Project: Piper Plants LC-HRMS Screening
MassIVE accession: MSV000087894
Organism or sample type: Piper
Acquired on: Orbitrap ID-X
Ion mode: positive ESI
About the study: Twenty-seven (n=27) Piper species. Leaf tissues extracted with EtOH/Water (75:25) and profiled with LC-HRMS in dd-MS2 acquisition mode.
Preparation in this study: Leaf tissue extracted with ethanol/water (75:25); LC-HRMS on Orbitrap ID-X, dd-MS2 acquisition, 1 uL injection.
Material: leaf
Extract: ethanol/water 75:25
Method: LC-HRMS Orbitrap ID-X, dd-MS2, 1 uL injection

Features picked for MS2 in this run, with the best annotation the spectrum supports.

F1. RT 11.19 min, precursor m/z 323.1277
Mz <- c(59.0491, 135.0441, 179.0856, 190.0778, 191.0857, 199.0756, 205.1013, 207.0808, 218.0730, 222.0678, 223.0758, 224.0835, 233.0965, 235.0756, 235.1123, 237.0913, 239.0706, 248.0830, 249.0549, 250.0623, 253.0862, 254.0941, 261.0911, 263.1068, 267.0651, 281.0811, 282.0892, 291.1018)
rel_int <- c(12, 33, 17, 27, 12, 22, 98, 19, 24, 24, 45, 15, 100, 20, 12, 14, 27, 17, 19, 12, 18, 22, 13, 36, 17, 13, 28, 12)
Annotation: Composition C20H19O4+; not identified further.
Peaks:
m/z 291.1018 C19H15O3+ (CH4O lost)
m/z 282.0892 C17H14O4+•
m/z 281.0811 C17H13O4+ (C3H6 lost)
m/z 267.0651 C16H11O4+ (C4H8 lost)
m/z 263.1068 C18H15O2+ (C2H4O2 lost)
m/z 261.0911 C18H13O2+ (C2H6O2 lost)
m/z 254.0941 C16H14O3+•
m/z 253.0862 C16H13O3+ (C4H6O lost)
m/z 250.0623 C16H10O3+•
m/z 249.0549 C16H9O3+ (C4H10O lost)
m/z 248.0830 C17H12O2+•
m/z 239.0706 C15H11O3+ (C5H8O lost)
m/z 237.0913 C16H13O2+ (C4H6O2 lost)
m/z 235.1123 C17H15O+ (C3H4O3 lost)
m/z 235.0756 C16H11O2+ (C4H8O2 lost)
m/z 233.0965 C17H13O+ (C3H6O3 lost)
m/z 224.0835 C15H12O2+•
m/z 223.0758 C15H11O2+ (C5H8O2 lost)
m/z 222.0678 C15H10O2+•
m/z 218.0730 C16H10O+•
m/z 207.0808 C15H11O+ (C5H8O3 lost)
m/z 205.1013 C16H13+ (C4H6O4 lost)
m/z 199.0756 C13H11O2+ (C7H8O2 lost)
m/z 191.0857 C15H11+ (C5H8O4 lost)
m/z 190.0778 C15H10+•
m/z 179.0856 C14H11+ (C6H8O4 lost)
m/z 135.0441 C8H7O2+ (C12H12O2 lost)
m/z 59.0491 C3H7O+

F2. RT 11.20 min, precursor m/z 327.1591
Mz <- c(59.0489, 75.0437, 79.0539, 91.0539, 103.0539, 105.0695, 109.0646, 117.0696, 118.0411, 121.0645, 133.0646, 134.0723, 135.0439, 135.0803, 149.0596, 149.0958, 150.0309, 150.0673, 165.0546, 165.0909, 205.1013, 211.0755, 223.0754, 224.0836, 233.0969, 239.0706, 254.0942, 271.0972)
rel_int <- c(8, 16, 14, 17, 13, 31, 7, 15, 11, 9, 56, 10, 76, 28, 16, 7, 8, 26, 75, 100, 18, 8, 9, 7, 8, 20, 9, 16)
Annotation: Composition C20H23O4+; not identified further.
Peaks:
m/z 271.0972 C16H15O4+ (C4H8 lost)
m/z 239.0706 C15H11O3+ (C5H12O lost)
m/z 223.0754 C15H11O2+ (C5H12O2 lost)
m/z 211.0755 C14H11O2+ (C6H12O2 lost)
m/z 205.1013 C16H13+ (C4H10O4 lost)
m/z 165.0909 C10H13O2+ (C10H10O2 lost)
m/z 165.0546 C9H9O3+ (C11H14O lost)
m/z 150.0673 C9H10O2+•
m/z 149.0958 C10H13O+ (C10H10O3 lost)
m/z 149.0596 C9H9O2+ (C11H14O2 lost)
m/z 135.0803 C9H11O+ (C11H12O3 lost)
m/z 135.0439 C8H7O2+ (C12H16O2 lost)
m/z 134.0723 C9H10O+•
m/z 133.0646 C9H9O+ (C11H14O3 lost)
m/z 121.0645 C8H9O+
m/z 118.0411 C8H6O+•
m/z 117.0696 C9H9+
m/z 109.0646 C7H9O+
m/z 105.0695 C8H9+
m/z 103.0539 C8H7+
m/z 91.0539 C7H7+
m/z 79.0539 C6H7+
m/z 75.0437 C3H7O2+
m/z 59.0489 C3H7O+

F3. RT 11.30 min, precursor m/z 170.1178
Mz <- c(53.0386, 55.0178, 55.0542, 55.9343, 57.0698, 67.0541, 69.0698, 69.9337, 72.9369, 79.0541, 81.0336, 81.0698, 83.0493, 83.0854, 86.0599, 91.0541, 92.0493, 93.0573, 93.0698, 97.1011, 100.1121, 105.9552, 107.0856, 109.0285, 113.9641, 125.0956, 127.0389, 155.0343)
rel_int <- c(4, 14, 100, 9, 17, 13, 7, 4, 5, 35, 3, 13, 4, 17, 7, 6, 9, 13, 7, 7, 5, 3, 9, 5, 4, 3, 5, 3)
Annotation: Composition C9H16NO2+; not identified further.
Peaks:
m/z 107.0856 C8H11+ (CH5NO2 lost)
m/z 100.1121 C6H14N+ (C3H2O2 lost)
m/z 97.1011 C7H13+ (C2H3NO2 lost)
m/z 93.0698 C7H9+ (C2H7NO2 lost)
m/z 93.0573 C6H7N+•
m/z 92.0493 C6H6N+ (C3H10O2 lost)
m/z 91.0541 C7H7+ (C2H9NO2 lost)
m/z 86.0599 C4H8NO+ (C5H8O lost)
m/z 83.0854 C6H11+ (C3H5NO2 lost)
m/z 81.0698 C6H9+ (C3H7NO2 lost)
m/z 79.0541 C6H7+ (C3H9NO2 lost)
m/z 69.0698 C5H9+ (C4H7NO2 lost)
m/z 67.0541 C5H7+ (C4H9NO2 lost)
m/z 57.0698 C4H9+ (C5H7NO2 lost)
m/z 55.0542 C4H7+ (C5H9NO2 lost)
m/z 55.0178 C3H3O+ (C6H13NO lost)
m/z 53.0386 C4H5+ (C5H11NO2 lost)
Possible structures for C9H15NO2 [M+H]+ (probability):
azecane-2,10-dione, O=C1CCCCCCCC(=O)N1: 10%
something else: 90%

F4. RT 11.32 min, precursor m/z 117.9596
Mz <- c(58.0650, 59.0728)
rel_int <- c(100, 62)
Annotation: No confident match or formula.

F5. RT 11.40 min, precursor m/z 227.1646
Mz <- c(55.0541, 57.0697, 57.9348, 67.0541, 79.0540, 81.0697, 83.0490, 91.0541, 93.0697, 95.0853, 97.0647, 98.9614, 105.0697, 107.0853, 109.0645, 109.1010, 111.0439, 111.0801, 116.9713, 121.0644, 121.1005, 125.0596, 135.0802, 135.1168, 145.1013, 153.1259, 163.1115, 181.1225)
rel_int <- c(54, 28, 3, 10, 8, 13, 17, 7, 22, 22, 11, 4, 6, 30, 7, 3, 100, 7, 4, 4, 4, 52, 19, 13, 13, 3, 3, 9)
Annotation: C13H23O3+; most likely C13H22O3 as [M+H]+. No structure assigned.
Peaks:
m/z 181.1225 C11H17O2+ (C2H6O lost)
m/z 145.1013 C11H13+ (C2H10O3 lost)
m/z 135.1168 C10H15+ (C3H8O3 lost)
m/z 125.0596 C7H9O2+ (C6H14O lost)
m/z 121.0644 C8H9O+ (C5H14O2 lost)
m/z 111.0801 C7H11O+ (C6H12O2 lost)
m/z 111.0439 C6H7O2+ (C7H16O lost)
m/z 109.0645 C7H9O+ (C6H14O2 lost)
m/z 107.0853 C8H11+ (C5H12O3 lost)
m/z 105.0697 C8H9+ (C5H14O3 lost)
m/z 97.0647 C6H9O+ (C7H14O2 lost)
m/z 95.0853 C7H11+ (C6H12O3 lost)
m/z 93.0697 C7H9+ (C6H14O3 lost)
m/z 91.0541 C7H7+ (C6H16O3 lost)
m/z 83.0490 C5H7O+ (C8H16O2 lost)
m/z 81.0697 C6H9+ (C7H14O3 lost)
m/z 79.0540 C6H7+ (C7H16O3 lost)
m/z 67.0541 C5H7+ (C8H16O3 lost)
m/z 57.0697 C4H9+ (C9H14O3 lost)
m/z 55.0541 C4H7+ (C9H16O3 lost)

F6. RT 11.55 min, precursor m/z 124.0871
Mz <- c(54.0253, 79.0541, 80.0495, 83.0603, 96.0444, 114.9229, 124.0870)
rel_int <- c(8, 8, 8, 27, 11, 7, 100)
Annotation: Composition C6H10N3+; not identified further.
Peaks:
m/z 124.0870 precursor
m/z 83.0603 C4H7N2+ (C2H3N lost)
m/z 80.0495 C5H6N+ (CH4N2 lost)

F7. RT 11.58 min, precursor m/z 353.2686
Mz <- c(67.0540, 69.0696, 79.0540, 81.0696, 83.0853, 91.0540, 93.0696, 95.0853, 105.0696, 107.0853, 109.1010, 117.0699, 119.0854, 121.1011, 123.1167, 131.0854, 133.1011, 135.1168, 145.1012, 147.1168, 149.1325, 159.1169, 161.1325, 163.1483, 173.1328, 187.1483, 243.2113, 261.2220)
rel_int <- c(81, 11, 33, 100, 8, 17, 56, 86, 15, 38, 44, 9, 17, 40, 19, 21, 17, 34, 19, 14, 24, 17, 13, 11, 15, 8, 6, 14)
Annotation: Lipid MG 18:3 (C21H36O4, [M+H]+); chains and positions are not fixed.
Peaks:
m/z 261.2220 C18H29O+ (C3H8O3 lost)
m/z 243.2113 C18H27+ (C3H10O4 lost)
m/z 187.1483 C14H19+ (C7H18O4 lost)
m/z 173.1328 C13H17+ (C8H20O4 lost)
m/z 163.1483 C12H19+ (C9H18O4 lost)
m/z 161.1325 C12H17+ (C9H20O4 lost)
m/z 159.1169 C12H15+ (C9H22O4 lost)
m/z 149.1325 C11H17+
m/z 147.1168 C11H15+
m/z 145.1012 C11H13+
m/z 135.1168 C10H15+
m/z 133.1011 C10H13+
m/z 131.0854 C10H11+
m/z 123.1167 C9H15+
m/z 121.1011 C9H13+
m/z 119.0854 C9H11+
m/z 117.0699 C9H9+
m/z 109.1010 C8H13+
m/z 107.0853 C8H11+
m/z 105.0696 C8H9+
m/z 95.0853 C7H11+
m/z 93.0696 C7H9+
m/z 91.0540 C7H7+
m/z 83.0853 C6H11+
m/z 81.0696 C6H9+
m/z 79.0540 C6H7+
m/z 69.0696 C5H9+
m/z 67.0540 C5H7+

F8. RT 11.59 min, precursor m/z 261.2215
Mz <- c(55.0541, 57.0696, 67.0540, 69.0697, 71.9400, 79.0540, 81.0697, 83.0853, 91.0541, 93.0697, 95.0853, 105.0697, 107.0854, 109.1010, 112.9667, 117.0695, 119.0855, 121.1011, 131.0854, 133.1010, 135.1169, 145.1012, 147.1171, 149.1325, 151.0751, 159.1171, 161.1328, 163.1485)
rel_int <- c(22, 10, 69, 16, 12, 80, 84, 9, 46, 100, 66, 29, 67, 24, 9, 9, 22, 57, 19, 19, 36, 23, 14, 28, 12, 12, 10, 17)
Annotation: Composition C18H29O+; not identified further.
Peaks:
m/z 163.1485 C12H19+ (C6H10O lost)
m/z 161.1328 C12H17+ (C6H12O lost)
m/z 159.1171 C12H15+ (C6H14O lost)
m/z 149.1325 C11H17+ (C7H12O lost)
m/z 147.1171 C11H15+ (C7H14O lost)
m/z 145.1012 C11H13+ (C7H16O lost)
m/z 135.1169 C10H15+ (C8H14O lost)
m/z 133.1010 C10H13+ (C8H16O lost)
m/z 131.0854 C10H11+ (C8H18O lost)
m/z 121.1011 C9H13+ (C9H16O lost)
m/z 119.0855 C9H11+ (C9H18O lost)
m/z 117.0695 C9H9+ (C9H20O lost)
m/z 109.1010 C8H13+ (C10H16O lost)
m/z 107.0854 C8H11+ (C10H18O lost)
m/z 105.0697 C8H9+ (C10H20O lost)
m/z 95.0853 C7H11+ (C11H18O lost)
m/z 93.0697 C7H9+ (C11H20O lost)
m/z 91.0541 C7H7+ (C11H22O lost)
m/z 83.0853 C6H11+ (C12H18O lost)
m/z 81.0697 C6H9+ (C12H20O lost)
m/z 79.0540 C6H7+ (C12H22O lost)
m/z 69.0697 C5H9+ (C13H20O lost)
m/z 67.0540 C5H7+ (C13H22O lost)
m/z 57.0696 C4H9+
m/z 55.0541 C4H7+

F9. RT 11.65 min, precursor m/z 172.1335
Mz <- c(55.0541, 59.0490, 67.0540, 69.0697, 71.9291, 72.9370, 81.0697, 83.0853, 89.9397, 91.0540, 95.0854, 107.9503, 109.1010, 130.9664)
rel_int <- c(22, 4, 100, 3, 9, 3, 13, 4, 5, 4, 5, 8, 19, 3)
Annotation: Composition C9H18NO2+; not identified further.
Peaks:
m/z 109.1010 C8H13+ (CH5NO2 lost)
m/z 95.0854 C7H11+ (C2H7NO2 lost)
m/z 81.0697 C6H9+ (C3H9NO2 lost)
m/z 67.0540 C5H7+ (C4H11NO2 lost)
m/z 59.0490 C3H7O+ (C6H11NO lost)
m/z 55.0541 C4H7+ (C5H11NO2 lost)

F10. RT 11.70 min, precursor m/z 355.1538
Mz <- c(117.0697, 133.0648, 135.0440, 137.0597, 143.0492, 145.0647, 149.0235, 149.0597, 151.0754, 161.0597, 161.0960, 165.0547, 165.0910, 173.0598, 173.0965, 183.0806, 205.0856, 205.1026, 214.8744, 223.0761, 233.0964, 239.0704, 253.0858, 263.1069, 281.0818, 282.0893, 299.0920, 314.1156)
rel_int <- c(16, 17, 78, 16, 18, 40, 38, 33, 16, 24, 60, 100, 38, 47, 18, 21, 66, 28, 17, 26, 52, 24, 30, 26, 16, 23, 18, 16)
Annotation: Composition C21H23O5+; not identified further.
Peaks:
m/z 314.1156 C18H18O5+•
m/z 299.0920 C17H15O5+ (C4H8 lost)
m/z 282.0893 C17H14O4+•
m/z 263.1069 C18H15O2+ (C3H8O3 lost)
m/z 253.0858 C16H13O3+ (C5H10O2 lost)
m/z 239.0704 C15H11O3+ (C6H12O2 lost)
m/z 233.0964 C17H13O+ (C4H10O4 lost)
m/z 223.0761 C15H11O2+ (C6H12O3 lost)
m/z 205.0856 C12H13O3+ (C9H10O2 lost)
m/z 183.0806 C13H11O+ (C8H12O4 lost)
m/z 173.0965 C12H13O+ (C9H10O4 lost)
m/z 173.0598 C11H9O2+ (C10H14O3 lost)
m/z 165.0910 C10H13O2+ (C11H10O3 lost)
m/z 165.0547 C9H9O3+ (C12H14O2 lost)
m/z 161.0960 C11H13O+ (C10H10O4 lost)
m/z 161.0597 C10H9O2+ (C11H14O3 lost)
m/z 151.0754 C9H11O2+
m/z 149.0597 C9H9O2+
m/z 149.0235 C8H5O3+
m/z 145.0647 C10H9O+
m/z 143.0492 C10H7O+
m/z 137.0597 C8H9O2+
m/z 135.0440 C8H7O2+
m/z 133.0648 C9H9O+
m/z 117.0697 C9H9+

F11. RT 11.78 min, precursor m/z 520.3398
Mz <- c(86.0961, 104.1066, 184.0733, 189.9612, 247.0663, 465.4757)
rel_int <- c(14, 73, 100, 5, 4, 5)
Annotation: [M+H]+ of LPC 18:2, C26H50NO7P (rule-based lipid annotation).
Peaks:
m/z 184.0733 C5H15NO4P+
m/z 104.1066 C5H14NO+
m/z 86.0961 C5H12N+

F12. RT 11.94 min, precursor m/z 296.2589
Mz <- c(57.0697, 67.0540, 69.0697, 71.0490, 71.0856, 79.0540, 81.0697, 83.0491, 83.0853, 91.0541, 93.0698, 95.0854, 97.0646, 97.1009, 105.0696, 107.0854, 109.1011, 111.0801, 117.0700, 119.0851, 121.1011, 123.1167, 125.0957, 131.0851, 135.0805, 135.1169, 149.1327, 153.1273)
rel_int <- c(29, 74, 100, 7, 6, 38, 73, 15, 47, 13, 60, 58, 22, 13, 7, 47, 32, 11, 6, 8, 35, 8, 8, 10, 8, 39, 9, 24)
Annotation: Composition C18H34NO2+; not identified further.
Peaks:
m/z 153.1273 C10H17O+ (C8H17NO lost)
m/z 149.1327 C11H17+ (C7H17NO2 lost)
m/z 135.1169 C10H15+ (C8H19NO2 lost)
m/z 135.0805 C9H11O+ (C9H23NO lost)
m/z 131.0851 C10H11+ (C8H23NO2 lost)
m/z 125.0957 C8H13O+ (C10H21NO lost)
m/z 123.1167 C9H15+ (C9H19NO2 lost)
m/z 121.1011 C9H13+ (C9H21NO2 lost)
m/z 119.0851 C9H11+ (C9H23NO2 lost)
m/z 117.0700 C9H9+ (C9H25NO2 lost)
m/z 111.0801 C7H11O+ (C11H23NO lost)
m/z 109.1011 C8H13+ (C10H21NO2 lost)
m/z 107.0854 C8H11+ (C10H23NO2 lost)
m/z 105.0696 C8H9+ (C10H25NO2 lost)
m/z 97.1009 C7H13+ (C11H21NO2 lost)
m/z 97.0646 C6H9O+ (C12H25NO lost)
m/z 95.0854 C7H11+
m/z 93.0698 C7H9+
m/z 91.0541 C7H7+
m/z 83.0853 C6H11+
m/z 83.0491 C5H7O+
m/z 81.0697 C6H9+
m/z 79.0540 C6H7+
m/z 71.0856 C5H11+
m/z 71.0490 C4H7O+
m/z 69.0697 C5H9+
m/z 67.0540 C5H7+
m/z 57.0697 C4H9+
